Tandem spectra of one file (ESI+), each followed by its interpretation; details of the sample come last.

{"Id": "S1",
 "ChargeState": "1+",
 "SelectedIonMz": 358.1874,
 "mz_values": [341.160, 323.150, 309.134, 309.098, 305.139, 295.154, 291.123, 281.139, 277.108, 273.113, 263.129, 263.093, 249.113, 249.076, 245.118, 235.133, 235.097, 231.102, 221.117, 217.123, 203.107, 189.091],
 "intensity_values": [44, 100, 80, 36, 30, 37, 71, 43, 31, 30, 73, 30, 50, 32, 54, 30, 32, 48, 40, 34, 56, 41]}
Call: Likely formula C17H24O7 ([M+NH4]+, ion C17H28NO7+). Class: Prenol lipids. Confidence 0.99. RT 4.2 min.
Peak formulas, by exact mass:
  189.091 C12H13O2+
  217.123 C14H17O2+
  221.117 C13H17O3+
  231.102 C14H15O3+
  235.133 C14H19O3+
  245.118 C15H17O3+
  249.113 C14H17O4+
  263.093 C14H15O5+
  263.129 C15H19O4+
  273.113 C16H17O4+
  277.108 C15H17O5+
  281.139 C15H21O5+
  291.123 C16H19O5+
  295.154 C16H23O5+
  305.139 C17H21O5+
  309.134 C16H21O6+
  323.150 C17H23O6+
  341.160 C17H25O7+

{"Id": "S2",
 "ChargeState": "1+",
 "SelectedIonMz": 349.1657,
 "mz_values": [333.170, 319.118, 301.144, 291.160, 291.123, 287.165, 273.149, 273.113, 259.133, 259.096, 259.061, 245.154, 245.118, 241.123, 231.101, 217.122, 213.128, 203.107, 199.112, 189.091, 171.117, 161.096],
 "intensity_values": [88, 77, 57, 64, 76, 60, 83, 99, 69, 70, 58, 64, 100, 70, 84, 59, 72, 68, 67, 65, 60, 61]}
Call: Ion formula C19H25O6+; adduct and structure open. Confidence 0.99. RT 4.2 min.
Peak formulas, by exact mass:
  161.096 C11H13O+
  171.117 C13H15+
  189.091 C12H13O2+
  199.112 C14H15O+
  203.107 C13H15O2+
  213.128 C15H17O+
  217.122 C14H17O2+
  241.123 C16H17O2+
  245.118 C15H17O3+
  245.154 C16H21O2+
  259.096 C15H15O4+
  273.113 C16H17O4+
  273.149 C17H21O3+
  287.165 C18H23O3+
  291.123 C16H19O5+
  291.160 C17H23O4+
  301.144 C18H21O4+
  319.118 C17H19O6+

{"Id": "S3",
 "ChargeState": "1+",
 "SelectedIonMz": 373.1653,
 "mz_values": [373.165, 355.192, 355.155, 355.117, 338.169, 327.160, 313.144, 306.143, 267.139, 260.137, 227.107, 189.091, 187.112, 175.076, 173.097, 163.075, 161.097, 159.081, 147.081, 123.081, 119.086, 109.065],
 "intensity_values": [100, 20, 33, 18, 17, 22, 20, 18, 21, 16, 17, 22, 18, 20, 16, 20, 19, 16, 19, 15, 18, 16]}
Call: Ion formula C21H25O6+; adduct and structure open. Confidence 0.99. RT 4.2 min.
Peak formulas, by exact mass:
  109.065 C7H9O+
  119.086 C9H11+
  123.081 C8H11O+
  147.081 C10H11O+
  159.081 C11H11O+
  161.097 C11H13O+
  163.075 C10H11O2+
  173.097 C12H13O+
  175.076 C11H11O2+
  187.112 C13H15O+
  227.107 C15H15O2+
  267.139 C18H19O2+
  313.144 C19H21O4+
  327.160 C20H23O4+
  355.155 C21H23O5+
  373.165 precursor

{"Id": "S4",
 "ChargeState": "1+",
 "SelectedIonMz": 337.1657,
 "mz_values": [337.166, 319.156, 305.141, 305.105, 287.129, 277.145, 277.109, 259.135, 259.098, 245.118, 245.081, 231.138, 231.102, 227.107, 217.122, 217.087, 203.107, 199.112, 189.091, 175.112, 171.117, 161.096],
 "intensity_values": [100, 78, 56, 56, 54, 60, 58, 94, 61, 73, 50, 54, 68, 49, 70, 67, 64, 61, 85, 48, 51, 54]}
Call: Likely formula C18H24O6 ([M+H]+, ion C18H25O6+). Confidence 0.94. RT 4.2 min.
Peak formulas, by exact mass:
  161.096 C11H13O+
  171.117 C13H15+
  175.112 C12H15O+
  189.091 C12H13O2+
  199.112 C14H15O+
  203.107 C13H15O2+
  217.087 C13H13O3+
  217.122 C14H17O2+
  227.107 C15H15O2+
  231.102 C14H15O3+
  231.138 C15H19O2+
  245.118 C15H17O3+
  259.098 C15H15O4+
  259.135 C16H19O3+
  277.109 C15H17O5+
  277.145 C16H21O4+
  287.129 C17H19O4+
  305.141 C17H21O5+
  319.156 C18H23O5+
  337.166 precursor

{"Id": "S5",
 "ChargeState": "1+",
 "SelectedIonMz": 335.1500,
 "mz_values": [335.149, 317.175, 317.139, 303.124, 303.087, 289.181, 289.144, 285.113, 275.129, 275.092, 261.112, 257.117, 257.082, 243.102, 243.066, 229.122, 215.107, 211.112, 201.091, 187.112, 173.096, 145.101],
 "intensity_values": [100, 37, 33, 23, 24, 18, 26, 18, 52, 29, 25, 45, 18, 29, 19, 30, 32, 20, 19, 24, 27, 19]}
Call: Ion formula C18H23O6+; adduct and structure open. Confidence 0.99. RT 4.2 min.
Peak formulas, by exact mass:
  145.101 C11H13+
  173.096 C12H13O+
  187.112 C13H15O+
  201.091 C13H13O2+
  211.112 C15H15O+
  215.107 C14H15O2+
  229.122 C15H17O2+
  243.102 C15H15O3+
  257.082 C15H13O4+
  257.117 C16H17O3+
  261.112 C15H17O4+
  275.092 C15H15O5+
  275.129 C16H19O4+
  285.113 C17H17O4+
  289.144 C17H21O4+
  303.124 C17H19O5+
  317.139 C18H21O5+
  335.149 precursor

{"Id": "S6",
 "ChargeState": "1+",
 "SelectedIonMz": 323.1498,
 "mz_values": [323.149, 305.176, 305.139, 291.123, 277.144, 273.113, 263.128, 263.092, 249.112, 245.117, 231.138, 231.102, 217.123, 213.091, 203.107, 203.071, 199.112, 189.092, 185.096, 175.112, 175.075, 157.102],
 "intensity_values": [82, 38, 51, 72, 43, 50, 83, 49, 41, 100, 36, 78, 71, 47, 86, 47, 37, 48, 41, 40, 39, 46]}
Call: Ion formula C17H23O6+; adduct and structure open. Confidence 1.00. RT 4.2 min.
Peak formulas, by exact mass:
  157.102 C12H13+
  175.075 C11H11O2+
  175.112 C12H15O+
  185.096 C13H13O+
  189.092 C12H13O2+
  199.112 C14H15O+
  203.071 C12H11O3+
  203.107 C13H15O2+
  213.091 C14H13O2+
  217.123 C14H17O2+
  231.102 C14H15O3+
  245.117 C15H17O3+
  263.092 C14H15O5+
  263.128 C15H19O4+
  273.113 C16H17O4+
  277.144 C16H21O4+
  291.123 C16H19O5+
  305.139 C17H21O5+
  323.149 precursor

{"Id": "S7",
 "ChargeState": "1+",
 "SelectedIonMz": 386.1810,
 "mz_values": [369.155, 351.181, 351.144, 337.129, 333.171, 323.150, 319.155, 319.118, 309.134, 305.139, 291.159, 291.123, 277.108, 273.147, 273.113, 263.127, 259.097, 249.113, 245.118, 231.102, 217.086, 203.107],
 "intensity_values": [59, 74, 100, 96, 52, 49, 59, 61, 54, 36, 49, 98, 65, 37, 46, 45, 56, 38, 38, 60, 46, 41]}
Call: Likely formula C18H24O8 ([M+NH4]+, ion C18H28NO8+). Confidence 0.96. RT 4.2 min.
Peak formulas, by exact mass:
  203.107 C13H15O2+
  245.118 C15H17O3+
  249.113 C14H17O4+
  259.097 C15H15O4+
  273.113 C16H17O4+
  277.108 C15H17O5+
  291.123 C16H19O5+
  291.159 C17H23O4+
  305.139 C17H21O5+
  309.134 C16H21O6+
  319.118 C17H19O6+
  323.150 C17H23O6+
  337.129 C17H21O7+
  351.144 C18H23O7+
  369.155 C18H25O8+

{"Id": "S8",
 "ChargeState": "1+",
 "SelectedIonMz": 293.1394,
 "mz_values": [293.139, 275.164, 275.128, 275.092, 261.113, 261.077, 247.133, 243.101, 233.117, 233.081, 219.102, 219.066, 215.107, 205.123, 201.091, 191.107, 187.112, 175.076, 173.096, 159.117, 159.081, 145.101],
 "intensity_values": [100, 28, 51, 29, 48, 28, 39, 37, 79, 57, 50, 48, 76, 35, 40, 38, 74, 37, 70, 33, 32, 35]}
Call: Ion formula C16H21O5+; adduct and structure open. Confidence 1.00. RT 4.2 min.
Peak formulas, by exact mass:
  145.101 C11H13+
  159.081 C11H11O+
  159.117 C12H15+
  173.096 C12H13O+
  175.076 C11H11O2+
  187.112 C13H15O+
  191.107 C12H15O2+
  201.091 C13H13O2+
  205.123 C13H17O2+
  215.107 C14H15O2+
  219.066 C12H11O4+
  219.102 C13H15O3+
  233.081 C13H13O4+
  233.117 C14H17O3+
  243.101 C15H15O3+
  247.133 C15H19O3+
  261.113 C15H17O4+
  275.128 C16H19O4+
  293.139 precursor

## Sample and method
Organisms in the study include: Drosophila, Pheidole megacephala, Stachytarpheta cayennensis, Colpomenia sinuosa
MS platform: Q Exactive
Sample: method: C18 reverse phase, positive mode, Q Exactive; latitude and longitude as deposited: 21.63 N, 158.05 W; material: seawater dissolved organic matter; extract: methanol (100%)
Title: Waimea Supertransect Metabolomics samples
